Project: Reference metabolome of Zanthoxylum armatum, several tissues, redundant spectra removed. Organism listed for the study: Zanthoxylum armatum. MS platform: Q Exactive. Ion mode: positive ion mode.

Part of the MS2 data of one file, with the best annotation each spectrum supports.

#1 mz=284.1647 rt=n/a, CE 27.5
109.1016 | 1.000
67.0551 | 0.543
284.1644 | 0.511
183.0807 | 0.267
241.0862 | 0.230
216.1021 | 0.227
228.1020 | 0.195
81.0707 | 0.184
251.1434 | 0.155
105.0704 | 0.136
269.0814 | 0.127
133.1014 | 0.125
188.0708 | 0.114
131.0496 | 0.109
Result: Composition C18H22NO2+; not identified further. (p = 1.00).
Peak formulas, by exact mass: m/z 284.1644 C18H22NO2+ precursor | m/z 228.1020 C14H14NO2+ (loss of C4H8) | m/z 216.1021 C13H14NO2+ (loss of C5H8) | m/z 188.0708 C11H10NO2+ (loss of C7H12) | m/z 183.0807 C13H11O+ | m/z 133.1014 C10H13+ | m/z 131.0496 C9H7O+ | m/z 109.1016 C8H13+ | m/z 105.0704 C8H9+ | m/z 81.0707 C6H9+ | m/z 67.0551 C5H7+

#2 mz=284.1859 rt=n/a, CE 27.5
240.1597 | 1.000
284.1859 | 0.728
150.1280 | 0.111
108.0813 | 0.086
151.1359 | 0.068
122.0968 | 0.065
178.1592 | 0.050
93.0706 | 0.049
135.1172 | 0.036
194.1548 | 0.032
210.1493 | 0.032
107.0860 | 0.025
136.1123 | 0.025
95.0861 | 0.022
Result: Composition C15H26NO4+; not identified further. (p = 0.98).
Peak formulas, by exact mass: m/z 284.1859 C15H26NO4+ precursor | m/z 240.1597 C13H22NO3+ (loss of C2H4O) | m/z 178.1592 C12H20N+ | m/z 150.1280 C10H16N+ | m/z 122.0968 C8H12N+ | m/z 108.0813 C7H10N+ | m/z 93.0706 C7H9+

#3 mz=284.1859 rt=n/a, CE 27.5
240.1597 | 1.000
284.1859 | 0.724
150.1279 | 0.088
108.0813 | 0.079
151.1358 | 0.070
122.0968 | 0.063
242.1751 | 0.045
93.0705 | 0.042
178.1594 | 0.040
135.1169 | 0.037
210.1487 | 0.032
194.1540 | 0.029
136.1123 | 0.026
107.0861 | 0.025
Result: Composition C15H26NO4+; not identified further. (p = 0.98).
Peak formulas, by exact mass: m/z 284.1859 C15H26NO4+ precursor | m/z 242.1751 C13H24NO3+ (loss of C2H2O) | m/z 240.1597 C13H22NO3+ (loss of C2H4O) | m/z 178.1594 C12H20N+ | m/z 150.1279 C10H16N+ | m/z 122.0968 C8H12N+ | m/z 108.0813 C7H10N+ | m/z 93.0705 C7H9+

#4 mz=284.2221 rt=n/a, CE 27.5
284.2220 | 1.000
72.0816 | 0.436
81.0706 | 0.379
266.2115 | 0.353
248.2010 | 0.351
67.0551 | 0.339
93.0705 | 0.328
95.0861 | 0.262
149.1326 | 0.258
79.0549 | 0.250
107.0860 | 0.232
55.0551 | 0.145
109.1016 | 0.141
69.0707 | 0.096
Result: Likely formula C16H29NO3 ([M+H]+, ion C16H30NO3+). (p = 0.94).
Peak formulas, by exact mass: m/z 284.2220 C16H30NO3+ precursor | m/z 266.2115 C16H28NO2+ (loss of H2O) | m/z 248.2010 C16H26NO+ (loss of 2 H2O) | m/z 149.1326 C11H17+ | m/z 109.1016 C8H13+ | m/z 107.0860 C8H11+ | m/z 95.0861 C7H11+ | m/z 93.0705 C7H9+ | m/z 81.0706 C6H9+ | m/z 79.0549 C6H7+ | m/z 72.0816 C4H10N+ | m/z 69.0707 C5H9+ | m/z 67.0551 C5H7+ | m/z 55.0551 C4H7+

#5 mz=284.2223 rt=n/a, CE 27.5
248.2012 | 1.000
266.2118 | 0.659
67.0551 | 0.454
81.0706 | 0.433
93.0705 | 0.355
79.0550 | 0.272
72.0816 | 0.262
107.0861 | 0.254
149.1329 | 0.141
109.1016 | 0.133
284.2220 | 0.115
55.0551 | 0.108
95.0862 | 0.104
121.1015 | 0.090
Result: Likely formula C16H29NO3 ([M+H]+, ion C16H30NO3+). (p = 0.94).
Peak formulas, by exact mass: m/z 284.2220 C16H30NO3+ precursor | m/z 266.2118 C16H28NO2+ (loss of H2O) | m/z 248.2012 C16H26NO+ (loss of 2 H2O) | m/z 149.1329 C11H17+ | m/z 121.1015 C9H13+ | m/z 109.1016 C8H13+ | m/z 107.0861 C8H11+ | m/z 95.0862 C7H11+ | m/z 93.0705 C7H9+ | m/z 81.0706 C6H9+ | m/z 79.0550 C6H7+ | m/z 72.0816 C4H10N+ | m/z 67.0551 C5H7+ | m/z 55.0551 C4H7+

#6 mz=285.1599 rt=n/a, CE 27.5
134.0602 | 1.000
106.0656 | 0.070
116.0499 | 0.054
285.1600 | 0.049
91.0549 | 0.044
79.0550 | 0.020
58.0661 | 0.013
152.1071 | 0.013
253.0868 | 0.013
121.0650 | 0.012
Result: Likely formula C17H20N2O2 ([M+H]+, ion C17H21N2O2+). Class: Benzene and substituted derivatives. (p = 0.82).
Peak formulas, by exact mass: m/z 285.1600 C17H21N2O2+ precursor | m/z 134.0602 C8H8NO+ | m/z 116.0499 C8H6N+ | m/z 106.0656 C7H8N+ | m/z 91.0549 C7H7+
Chance of each structure for C17H20N2O2 [M+H]+: N-[2-(4-methoxyphenyl)ethyl]-2-(methylamino)benzamide, CNc1ccccc1C(=O)NCCc1ccc(OC)cc1, p=13% | something else, p=87%

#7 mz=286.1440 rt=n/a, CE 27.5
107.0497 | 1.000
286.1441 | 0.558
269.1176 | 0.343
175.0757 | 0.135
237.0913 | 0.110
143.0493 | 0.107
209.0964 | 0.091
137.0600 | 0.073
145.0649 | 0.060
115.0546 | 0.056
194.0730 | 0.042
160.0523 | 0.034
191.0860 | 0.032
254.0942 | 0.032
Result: Level 2: Coclaurine | C17H19NO3 | [M+H]+ | c1c(O)c(OC)cc2c1C(Cc1ccc(O)cc1)NCC2. Class: Organoheterocyclic compounds > Isoquinolines and derivatives.
Peak formulas, by exact mass: m/z 286.1441 C17H20NO3+ precursor | m/z 269.1176 C17H17O3+ (loss of NH3) | m/z 237.0913 C16H13O2+ (loss of CH7NO) | m/z 209.0964 C15H13O+ (loss of C2H7NO2) | m/z 191.0860 C15H11+ (loss of C2H9NO3) | m/z 175.0757 C11H11O2+ | m/z 145.0649 C10H9O+ | m/z 143.0493 C10H7O+ | m/z 137.0600 C8H9O2+ | m/z 115.0546 C9H7+ | m/z 107.0497 C7H7O+ hydroxybenzyl

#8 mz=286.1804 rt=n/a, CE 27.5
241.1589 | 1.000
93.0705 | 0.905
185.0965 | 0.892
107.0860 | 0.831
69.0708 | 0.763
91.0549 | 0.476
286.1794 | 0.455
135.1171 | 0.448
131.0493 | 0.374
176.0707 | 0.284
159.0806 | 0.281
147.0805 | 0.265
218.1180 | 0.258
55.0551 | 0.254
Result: Composition C18H24NO2+; not identified further. (p = 0.99).
Peak formulas, by exact mass: m/z 286.1794 C18H24NO2+ precursor | m/z 241.1589 C17H21O+ (loss of CH3NO) | m/z 218.1180 C13H16NO2+ (loss of C5H8) | m/z 185.0965 C13H13O+ | m/z 176.0707 C10H10NO2+ | m/z 159.0806 C11H11O+ | m/z 147.0805 C10H11O+ | m/z 135.1171 C10H15+ | m/z 131.0493 C9H7O+ | m/z 107.0860 C8H11+ | m/z 93.0705 C7H9+ | m/z 91.0549 C7H7+ | m/z 69.0708 C5H9+ | m/z 55.0551 C4H7+

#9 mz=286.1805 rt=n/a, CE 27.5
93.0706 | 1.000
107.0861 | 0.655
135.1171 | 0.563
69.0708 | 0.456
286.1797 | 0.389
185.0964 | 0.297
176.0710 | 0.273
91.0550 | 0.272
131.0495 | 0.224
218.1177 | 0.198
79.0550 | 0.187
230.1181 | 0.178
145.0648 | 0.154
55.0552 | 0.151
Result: Composition C18H24NO2+; not identified further. (p = 0.99).
Peak formulas, by exact mass: m/z 286.1797 C18H24NO2+ precursor | m/z 230.1181 C14H16NO2+ (loss of C4H8) | m/z 218.1177 C13H16NO2+ (loss of C5H8) | m/z 185.0964 C13H13O+ | m/z 176.0710 C10H10NO2+ | m/z 145.0648 C10H9O+ | m/z 135.1171 C10H15+ | m/z 131.0495 C9H7O+ | m/z 107.0861 C8H11+ | m/z 93.0706 C7H9+ | m/z 91.0550 C7H7+ | m/z 79.0550 C6H7+ | m/z 69.0708 C5H9+ | m/z 55.0552 C4H7+

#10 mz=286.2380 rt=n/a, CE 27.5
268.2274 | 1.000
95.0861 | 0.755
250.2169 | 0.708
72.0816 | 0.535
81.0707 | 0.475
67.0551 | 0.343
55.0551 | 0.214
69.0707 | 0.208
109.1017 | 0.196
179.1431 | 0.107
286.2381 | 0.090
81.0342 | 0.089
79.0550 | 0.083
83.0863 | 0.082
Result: Composition C16H32NO3+; not identified further. (p = 0.99).
Peak formulas, by exact mass: m/z 286.2381 C16H32NO3+ precursor | m/z 268.2274 C16H30NO2+ (loss of H2O) | m/z 250.2169 C16H28NO+ (loss of 2 H2O) | m/z 109.1017 C8H13+ | m/z 95.0861 C7H11+ | m/z 83.0863 C6H11+ | m/z 81.0707 C6H9+ | m/z 81.0342 C5H5O+ | m/z 79.0550 C6H7+ | m/z 72.0816 C4H10N+ | m/z 69.0707 C5H9+ | m/z 67.0551 C5H7+ | m/z 55.0551 C4H7+

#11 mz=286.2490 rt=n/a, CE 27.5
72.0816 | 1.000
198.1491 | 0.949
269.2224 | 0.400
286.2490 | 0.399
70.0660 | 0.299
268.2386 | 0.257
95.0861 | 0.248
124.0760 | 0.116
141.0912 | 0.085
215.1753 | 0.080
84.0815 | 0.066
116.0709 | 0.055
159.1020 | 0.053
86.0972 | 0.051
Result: Likely formula C15H31N3O2 ([M+H]+, ion C15H32N3O2+). (p = 0.92).
Peak formulas, by exact mass: m/z 286.2490 C15H32N3O2+ precursor | m/z 269.2224 C15H29N2O2+ (loss of NH3) | m/z 268.2386 C15H30N3O+ (loss of H2O) | m/z 215.1753 C11H23N2O2+ (loss of C4H9N) | m/z 198.1491 C11H20NO2+ (loss of C4H12N2) | m/z 141.0912 C8H13O2+ | m/z 124.0760 C7H10NO+ | m/z 116.0709 C5H10NO2+ | m/z 95.0861 C7H11+ | m/z 86.0972 C5H12N+ | m/z 84.0815 C5H10N+ | m/z 72.0816 C4H10N+ | m/z 70.0660 C4H8N+
Chance of each structure for C15H31N3O2 [M+H]+: NCCCCNCCCNC(=O)CCCCCCC=O (in silico), p=7% | CC(=O)CCCCCC(=O)NCCCNCCCCN (in silico), p=7% | something else, p=86%

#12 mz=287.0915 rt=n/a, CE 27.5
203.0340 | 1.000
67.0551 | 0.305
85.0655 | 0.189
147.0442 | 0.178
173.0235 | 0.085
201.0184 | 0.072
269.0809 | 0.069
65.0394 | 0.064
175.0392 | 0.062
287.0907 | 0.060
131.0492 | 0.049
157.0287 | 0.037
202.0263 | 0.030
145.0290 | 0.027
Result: Likely formula C16H14O5 ([M+H]+, ion C16H15O5+). Class: Coumarins and derivatives. (p = 0.95).
Peak formulas, by exact mass: m/z 287.0907 C16H15O5+ precursor | m/z 269.0809 C16H13O4+ (loss of H2O) | m/z 203.0340 C11H7O4+ (loss of C5H8O) | m/z 175.0392 C10H7O3+ | m/z 147.0442 C9H7O2+ | m/z 131.0492 C9H7O+ | m/z 85.0655 C5H9O+ | m/z 67.0551 C5H7+ | m/z 65.0394 C5H5+
Chance of each structure: Heraclenin, CC1(C)OC1COc1c2occc2cc2ccc(=O)oc12 as [M+H]+, p=27% | HY-N3480, C=C(C)C(O)COc1c2occc2cc2ccc(=O)oc12 as [M+H]+, p=7% | Heraclenol, CC(C)(O)C(O)COc1c2occc2cc2ccc(=O)oc12 as [M+H-H2O]+, p=5% | something else, p=61%

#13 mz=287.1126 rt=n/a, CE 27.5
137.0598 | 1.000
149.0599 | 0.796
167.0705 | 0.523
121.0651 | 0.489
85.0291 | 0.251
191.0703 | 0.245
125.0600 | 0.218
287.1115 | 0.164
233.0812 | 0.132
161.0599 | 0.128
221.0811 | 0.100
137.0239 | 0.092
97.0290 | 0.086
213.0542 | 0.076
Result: Likely formula C13H18O7 ([M+H]+, ion C13H19O7+). (p = 0.99).
Peak formulas, by exact mass: m/z 287.1115 C13H19O7+ precursor | m/z 233.0812 C13H13O4+ (loss of 3 H2O) | m/z 221.0811 C12H13O4+ (loss of CH6O3) | m/z 191.0703 C11H11O3+ (loss of C2H8O4) | m/z 167.0705 C9H11O3+ | m/z 161.0599 C10H9O2+ | m/z 149.0599 C9H9O2+ | m/z 137.0598 C8H9O2+ | m/z 137.0239 C7H5O3+ | m/z 125.0600 C7H9O2+ | m/z 121.0651 C8H9O+ | m/z 97.0290 C5H5O2+ | m/z 85.0291 C4H5O2+
Chance of each structure for C13H18O7 [M+H]+: Cc1cc(O)c(C2OC(CO)C(O)C(O)C2O)c(O)c1, p=30% | Cc1cc(O)cc(OC2OC(CO)C(O)C(O)C2O)c1, p=6% | Cc1cc(OC2C(O)OC(CO)C(O)C2O)ccc1O, p=3% | something else, p=61%

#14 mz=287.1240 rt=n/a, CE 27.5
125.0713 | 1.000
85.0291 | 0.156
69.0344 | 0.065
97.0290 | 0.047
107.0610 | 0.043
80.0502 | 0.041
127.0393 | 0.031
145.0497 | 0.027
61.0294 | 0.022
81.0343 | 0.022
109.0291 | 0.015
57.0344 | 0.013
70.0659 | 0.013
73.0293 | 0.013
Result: Likely formula C12H18N2O6 ([M+H]+, ion C12H19N2O6+). (p = 0.99).
Peak formulas, by exact mass: m/z 125.0713 C6H9N2O+ | m/z 107.0610 C6H7N2+ | m/z 97.0290 C5H5O2+ | m/z 85.0291 C4H5O2+ | m/z 80.0502 C5H6N+ | m/z 69.0344 C4H5O+

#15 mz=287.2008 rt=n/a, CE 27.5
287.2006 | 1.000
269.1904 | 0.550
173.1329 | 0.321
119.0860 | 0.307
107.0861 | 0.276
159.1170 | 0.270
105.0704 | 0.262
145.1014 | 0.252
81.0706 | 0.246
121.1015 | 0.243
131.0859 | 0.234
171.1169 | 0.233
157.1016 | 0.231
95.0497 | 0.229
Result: Formula only (level 4): ion C19H27O2+; adduct uncertain.
Peak formulas, by exact mass: m/z 287.2006 C19H27O2+ precursor | m/z 269.1904 C19H25O+ (loss of H2O) | m/z 173.1329 C13H17+ | m/z 171.1169 C13H15+ | m/z 159.1170 C12H15+ | m/z 157.1016 C12H13+ | m/z 145.1014 C11H13+ | m/z 131.0859 C10H11+ | m/z 121.1015 C9H13+ | m/z 119.0860 C9H11+ | m/z 107.0861 C8H11+ | m/z 105.0704 C8H9+ | m/z 95.0497 C6H7O+ | m/z 81.0706 C6H9+

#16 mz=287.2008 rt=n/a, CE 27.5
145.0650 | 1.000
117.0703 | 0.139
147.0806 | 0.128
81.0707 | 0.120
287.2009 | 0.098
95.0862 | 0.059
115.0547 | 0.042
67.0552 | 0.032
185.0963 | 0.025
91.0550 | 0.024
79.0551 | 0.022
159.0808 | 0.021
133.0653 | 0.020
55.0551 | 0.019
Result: Composition C19H27O2+; not identified further. (p = 1.00).
Peak formulas, by exact mass: m/z 287.2009 C19H27O2+ precursor | m/z 147.0806 C10H11O+ | m/z 145.0650 C10H9O+ | m/z 117.0703 C9H9+ | m/z 115.0547 C9H7+ | m/z 95.0862 C7H11+ | m/z 81.0707 C6H9+

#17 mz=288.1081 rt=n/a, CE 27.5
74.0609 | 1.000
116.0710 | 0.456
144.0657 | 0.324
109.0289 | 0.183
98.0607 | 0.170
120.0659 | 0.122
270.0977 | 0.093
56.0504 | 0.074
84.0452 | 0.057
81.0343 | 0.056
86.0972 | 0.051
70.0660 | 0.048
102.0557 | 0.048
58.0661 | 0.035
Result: Composition C12H18NO7+; not identified further. Class: Carboxylic acids and derivatives. (p = 0.97).
Peak formulas, by exact mass: m/z 270.0977 C12H16NO6+ (loss of H2O) | m/z 144.0657 C6H10NO3+ | m/z 120.0659 C4H10NO3+ | m/z 116.0710 C5H10NO2+ | m/z 109.0289 C6H5O2+ | m/z 102.0557 C4H8NO2+ | m/z 98.0607 C5H8NO+ | m/z 86.0972 C5H12N+ | m/z 84.0452 C4H6NO+ | m/z 81.0343 C5H5O+ | m/z 74.0609 C3H8NO+ | m/z 70.0660 C4H8N+ | m/z 56.0504 C3H6N+

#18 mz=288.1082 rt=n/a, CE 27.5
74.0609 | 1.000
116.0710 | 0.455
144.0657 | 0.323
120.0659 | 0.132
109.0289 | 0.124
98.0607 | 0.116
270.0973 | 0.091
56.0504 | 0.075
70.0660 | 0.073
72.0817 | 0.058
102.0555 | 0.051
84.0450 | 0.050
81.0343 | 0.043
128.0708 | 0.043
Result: Composition C12H18NO7+; not identified further. Class: Carboxylic acids and derivatives. (p = 0.97).
Peak formulas, by exact mass: m/z 270.0973 C12H16NO6+ (loss of H2O) | m/z 144.0657 C6H10NO3+ | m/z 128.0708 C6H10NO2+ | m/z 120.0659 C4H10NO3+ | m/z 116.0710 C5H10NO2+ | m/z 109.0289 C6H5O2+ | m/z 102.0555 C4H8NO2+ | m/z 98.0607 C5H8NO+ | m/z 84.0450 C4H6NO+ | m/z 81.0343 C5H5O+ | m/z 74.0609 C3H8NO+ | m/z 72.0817 C4H10N+ | m/z 70.0660 C4H8N+ | m/z 56.0504 C3H6N+

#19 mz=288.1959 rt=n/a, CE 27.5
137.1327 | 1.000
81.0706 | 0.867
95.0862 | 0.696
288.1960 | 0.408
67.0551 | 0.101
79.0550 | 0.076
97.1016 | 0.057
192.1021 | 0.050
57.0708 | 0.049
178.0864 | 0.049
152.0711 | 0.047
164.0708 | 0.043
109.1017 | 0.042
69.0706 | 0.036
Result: Composition C18H26NO2+; not identified further. (p = 0.99).
Peak formulas, by exact mass: m/z 288.1960 C18H26NO2+ precursor | m/z 192.1021 C11H14NO2+ (loss of C7H12) | m/z 178.0864 C10H12NO2+ | m/z 164.0708 C9H10NO2+ | m/z 152.0711 C8H10NO2+ | m/z 137.1327 C10H17+ | m/z 109.1017 C8H13+ | m/z 97.1016 C7H13+ | m/z 95.0862 C7H11+ | m/z 81.0706 C6H9+ | m/z 79.0550 C6H7+ | m/z 67.0551 C5H7+ | m/z 57.0708 C4H9+

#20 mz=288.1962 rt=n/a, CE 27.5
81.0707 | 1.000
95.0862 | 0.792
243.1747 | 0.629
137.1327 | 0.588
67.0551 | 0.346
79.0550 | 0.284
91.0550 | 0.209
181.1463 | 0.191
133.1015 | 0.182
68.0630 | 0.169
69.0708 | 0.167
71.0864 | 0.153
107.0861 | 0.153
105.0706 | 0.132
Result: Composition C18H26NO2+; not identified further. (p = 0.97).
Peak formulas, by exact mass: m/z 243.1747 C17H23O+ (loss of CH3NO) | m/z 137.1327 C10H17+ | m/z 133.1015 C10H13+ | m/z 107.0861 C8H11+ | m/z 105.0706 C8H9+ | m/z 95.0862 C7H11+ | m/z 91.0550 C7H7+ | m/z 81.0707 C6H9+ | m/z 79.0550 C6H7+ | m/z 71.0864 C5H11+ | m/z 69.0708 C5H9+ | m/z 67.0551 C5H7+

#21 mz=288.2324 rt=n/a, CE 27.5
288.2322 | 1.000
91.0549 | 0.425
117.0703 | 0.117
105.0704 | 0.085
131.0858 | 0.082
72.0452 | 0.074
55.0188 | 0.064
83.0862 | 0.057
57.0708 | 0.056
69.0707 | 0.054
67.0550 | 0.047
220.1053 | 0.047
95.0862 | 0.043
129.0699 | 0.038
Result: Likely formula C19H29NO ([M+H]+, ion C19H30NO+). (p = 0.93).
Peak formulas, by exact mass: m/z 288.2322 C19H30NO+ precursor | m/z 131.0858 C10H11+ | m/z 129.0699 C10H9+ | m/z 117.0703 C9H9+ | m/z 105.0704 C8H9+ | m/z 95.0862 C7H11+ | m/z 91.0549 C7H7+ | m/z 83.0862 C6H11+ | m/z 72.0452 C3H6NO+ | m/z 69.0707 C5H9+ | m/z 67.0550 C5H7+ | m/z 57.0708 C4H9+ | m/z 55.0188 C3H3O+
Chance of each structure for C19H29NO [M+H]+: CC(C)CNC(=O)C=CCCCCCCc1ccccc1 (in silico), p=19% | something else, p=81%

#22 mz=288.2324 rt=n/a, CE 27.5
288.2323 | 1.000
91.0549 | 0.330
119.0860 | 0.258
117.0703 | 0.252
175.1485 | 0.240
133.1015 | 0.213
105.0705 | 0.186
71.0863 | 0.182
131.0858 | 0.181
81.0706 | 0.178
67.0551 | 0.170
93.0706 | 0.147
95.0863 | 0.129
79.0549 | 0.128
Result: Composition C19H30NO+; not identified further. (p = 0.98).
Peak formulas, by exact mass: m/z 288.2323 C19H30NO+ precursor | m/z 175.1485 C13H19+ | m/z 133.1015 C10H13+ | m/z 131.0858 C10H11+ | m/z 119.0860 C9H11+ | m/z 117.0703 C9H9+ | m/z 105.0705 C8H9+ | m/z 95.0863 C7H11+ | m/z 93.0706 C7H9+ | m/z 91.0549 C7H7+ | m/z 81.0706 C6H9+ | m/z 79.0549 C6H7+ | m/z 71.0863 C5H11+ | m/z 67.0551 C5H7+

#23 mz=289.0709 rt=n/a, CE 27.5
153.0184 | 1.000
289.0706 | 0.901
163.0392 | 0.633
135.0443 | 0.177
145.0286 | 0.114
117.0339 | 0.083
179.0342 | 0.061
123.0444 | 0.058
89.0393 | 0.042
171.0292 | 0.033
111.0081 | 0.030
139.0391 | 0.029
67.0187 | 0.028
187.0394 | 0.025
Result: Neutral formula C15H12O6 ([M+H]+); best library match Eriodictyol, SMILES C1(c2ccc(O)c(O)c2)CC(=O)c2c(O)cc(O)cc2O1. Ambiguous: O=C1c2cc(O)cc(O)c2OCC1c1ccc(O)c(O)c1 fits too. Class: Phenylpropanoids and polyketides > Flavonoids.
Peak formulas, by exact mass: m/z 289.0706 C15H13O6+ precursor | m/z 187.0394 C11H7O3+ | m/z 179.0342 C9H7O4+ | m/z 163.0392 C9H7O3+ | m/z 153.0184 C7H5O4+ | m/z 145.0286 C9H5O2+ | m/z 139.0391 C7H7O3+ | m/z 135.0443 C8H7O2+ | m/z 123.0444 C7H7O2+ | m/z 117.0339 C8H5O+ | m/z 111.0081 C5H3O3+ | m/z 89.0393 C7H5+ | m/z 67.0187 C4H3O+

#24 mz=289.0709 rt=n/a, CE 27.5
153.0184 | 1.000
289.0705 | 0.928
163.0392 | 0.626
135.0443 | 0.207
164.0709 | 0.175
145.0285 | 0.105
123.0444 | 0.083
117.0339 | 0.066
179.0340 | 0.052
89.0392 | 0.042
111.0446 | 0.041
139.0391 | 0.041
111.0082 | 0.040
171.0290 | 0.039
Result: Likely formula C15H12O6 ([M+H]+, ion C15H13O6+). (p = 1.00).
Peak formulas, by exact mass: m/z 289.0705 C15H13O6+ precursor | m/z 179.0340 C9H7O4+ | m/z 163.0392 C9H7O3+ | m/z 153.0184 C7H5O4+ | m/z 145.0285 C9H5O2+ | m/z 139.0391 C7H7O3+ | m/z 135.0443 C8H7O2+ | m/z 123.0444 C7H7O2+ | m/z 117.0339 C8H5O+ | m/z 111.0446 C6H7O2+ | m/z 111.0082 C5H3O3+ | m/z 89.0392 C7H5+
Chance of each structure for C15H12O6 [M+H]+: 2',3,4,4',6'-pentahydroxychalcone, O=C(C=Cc1ccc(O)c(O)c1)c1c(O)cc(O)cc1O, p=14% | Eriodictyol, O=C1CC(c2ccc(O)c(O)c2)Oc2cc(O)cc(O)c21, p=14% | O=C1c2cc(O)cc(O)c2OCC1c1ccc(O)c(O)c1, p=8% | something else, p=64%

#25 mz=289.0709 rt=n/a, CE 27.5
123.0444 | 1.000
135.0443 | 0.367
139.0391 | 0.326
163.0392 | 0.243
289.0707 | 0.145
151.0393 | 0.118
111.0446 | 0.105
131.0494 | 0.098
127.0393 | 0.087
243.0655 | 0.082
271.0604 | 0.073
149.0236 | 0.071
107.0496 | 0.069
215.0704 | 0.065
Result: Likely formula C15H12O6 ([M+H]+, ion C15H13O6+). (p = 0.95).
Peak formulas, by exact mass: m/z 289.0707 C15H13O6+ precursor | m/z 271.0604 C15H11O5+ (loss of H2O) | m/z 243.0655 C14H11O4+ (loss of CH2O2) | m/z 215.0704 C13H11O3+ (loss of C2H2O3) | m/z 163.0392 C9H7O3+ | m/z 151.0393 C8H7O3+ | m/z 149.0236 C8H5O3+ | m/z 139.0391 C7H7O3+ | m/z 135.0443 C8H7O2+ | m/z 131.0494 C9H7O+ | m/z 127.0393 C6H7O3+ | m/z 123.0444 C7H7O2+ | m/z 111.0446 C6H7O2+ | m/z 107.0496 C7H7O+
Chance of each structure for C15H12O6 [M+H]+: O=C1Cc2c(O)cc(O)cc2OC1c1ccc(O)c(O)c1, p=9% | 4-(5,7-dihydroxy-2H-chromen-3-yl)benzene-1,2,3-triol, Oc1cc(O)c2c(c1)OCC(c1ccc(O)c(O)c1O)=C2, p=5% | 2-(2,6-dihydroxyphenyl)-5,7-dihydroxy-4H-chromen-3-one, O=C1Cc2c(O)cc(O)cc2OC1c1c(O)cccc1O, p=3% | something else, p=83%

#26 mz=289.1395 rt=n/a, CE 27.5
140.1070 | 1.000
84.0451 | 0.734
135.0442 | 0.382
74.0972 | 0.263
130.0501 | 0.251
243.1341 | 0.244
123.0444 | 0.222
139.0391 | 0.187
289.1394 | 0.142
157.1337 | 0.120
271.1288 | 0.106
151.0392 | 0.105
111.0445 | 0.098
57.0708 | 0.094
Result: Likely formula C12H20N2O6 ([M+H]+, ion C12H21N2O6+). Class: Carboxylic acids and derivatives. (p = 0.97).
Peak formulas, by exact mass: m/z 289.1394 C12H21N2O6+ precursor | m/z 271.1288 C12H19N2O5+ (loss of H2O) | m/z 243.1341 C11H19N2O4+ (loss of CH2O2) | m/z 157.1337 C8H17N2O+ | m/z 151.0392 C8H7O3+ | m/z 140.1070 C8H14NO+ | m/z 139.0391 C7H7O3+ | m/z 135.0442 C8H7O2+ | m/z 130.0501 C5H8NO3+ | m/z 123.0444 C7H7O2+ | m/z 111.0445 C6H7O2+ | m/z 84.0451 C4H6NO+ | m/z 74.0972 C4H12N+ | m/z 57.0708 C4H9+

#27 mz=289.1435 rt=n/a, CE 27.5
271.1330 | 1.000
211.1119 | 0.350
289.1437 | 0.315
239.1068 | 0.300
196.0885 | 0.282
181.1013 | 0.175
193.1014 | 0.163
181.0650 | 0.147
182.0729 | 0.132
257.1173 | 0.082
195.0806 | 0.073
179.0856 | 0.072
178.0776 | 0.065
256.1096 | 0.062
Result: Likely formula C17H20O4 ([M+H]+, ion C17H21O4+). (p = 0.72).
Peak formulas, by exact mass: m/z 289.1437 C17H21O4+ precursor | m/z 271.1330 C17H19O3+ (loss of H2O) | m/z 257.1173 C16H17O3+ (loss of CH4O) | m/z 239.1068 C16H15O2+ (loss of CH6O2) | m/z 211.1119 C15H15O+ (loss of C2H6O3) | m/z 196.0885 C14H12O+• | m/z 195.0806 C14H11O+ (loss of C3H10O3) | m/z 193.1014 C15H13+ (loss of C2H8O4) | m/z 182.0729 C13H10O+• | m/z 181.1013 C14H13+ | m/z 179.0856 C14H11+

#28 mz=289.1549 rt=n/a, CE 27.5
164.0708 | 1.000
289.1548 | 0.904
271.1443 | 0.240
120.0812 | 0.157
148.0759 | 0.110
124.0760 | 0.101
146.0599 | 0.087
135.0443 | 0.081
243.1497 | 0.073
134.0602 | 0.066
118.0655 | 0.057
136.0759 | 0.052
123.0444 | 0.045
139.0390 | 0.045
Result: Composition C16H21N2O3+; not identified further. (p = 0.99).
Peak formulas, by exact mass: m/z 289.1548 C16H21N2O3+ precursor | m/z 271.1443 C16H19N2O2+ (loss of H2O) | m/z 243.1497 C15H19N2O+ (loss of CH2O2) | m/z 164.0708 C9H10NO2+ | m/z 148.0759 C9H10NO+ | m/z 146.0599 C9H8NO+ | m/z 139.0390 C7H7O3+ | m/z 136.0759 C8H10NO+ | m/z 135.0443 C8H7O2+ | m/z 134.0602 C8H8NO+ | m/z 124.0760 C7H10NO+ | m/z 123.0444 C7H7O2+ | m/z 120.0812 C8H10N+ | m/z 118.0655 C8H8N+

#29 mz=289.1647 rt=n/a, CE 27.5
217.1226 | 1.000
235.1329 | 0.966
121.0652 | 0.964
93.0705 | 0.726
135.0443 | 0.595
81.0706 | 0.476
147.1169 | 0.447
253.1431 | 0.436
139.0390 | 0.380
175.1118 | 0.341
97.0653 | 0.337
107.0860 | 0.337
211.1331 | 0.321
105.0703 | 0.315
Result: Likely formula C14H24O6 ([M+H]+, ion C14H25O6+). (p = 0.95).
Peak formulas, by exact mass: m/z 235.1329 C14H19O3+ (loss of 3 H2O) | m/z 217.1226 C14H17O2+ (loss of H8O4) | m/z 211.1331 C12H19O3+ (loss of C2H6O3) | m/z 175.1118 C12H15O+ | m/z 147.1169 C11H15+ | m/z 139.0390 C7H7O3+ | m/z 135.0443 C8H7O2+ | m/z 121.0652 C8H9O+ | m/z 107.0860 C8H11+ | m/z 105.0703 C8H9+ | m/z 97.0653 C6H9O+ | m/z 93.0705 C7H9+ | m/z 81.0706 C6H9+
Chance of each structure for C14H24O6 [M+H]+: 3,10-dihydroxy-4,9-dimethyldodec-6-enedioic acid, CC(CC=CCC(C)C(O)CC(=O)O)C(O)CC(=O)O, p=30% | something else, p=70%

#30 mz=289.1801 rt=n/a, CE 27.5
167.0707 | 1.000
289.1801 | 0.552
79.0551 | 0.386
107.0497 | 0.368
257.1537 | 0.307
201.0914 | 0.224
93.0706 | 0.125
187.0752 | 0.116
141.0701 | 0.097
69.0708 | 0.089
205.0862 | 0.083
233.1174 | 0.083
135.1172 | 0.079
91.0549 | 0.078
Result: Composition C18H25O3+; not identified further. (p = 0.99).
Peak formulas, by exact mass: m/z 289.1801 C18H25O3+ precursor | m/z 257.1537 C17H21O2+ (loss of CH4O) | m/z 233.1174 C14H17O3+ (loss of C4H8) | m/z 205.0862 C12H13O3+ (loss of C6H12) | m/z 201.0914 C13H13O2+ (loss of C5H12O) | m/z 187.0752 C12H11O2+ | m/z 167.0707 C9H11O3+ | m/z 141.0701 C11H9+ | m/z 135.1172 C10H15+ | m/z 107.0497 C7H7O+ | m/z 93.0706 C7H9+ | m/z 91.0549 C7H7+ | m/z 79.0551 C6H7+ | m/z 69.0708 C5H9+
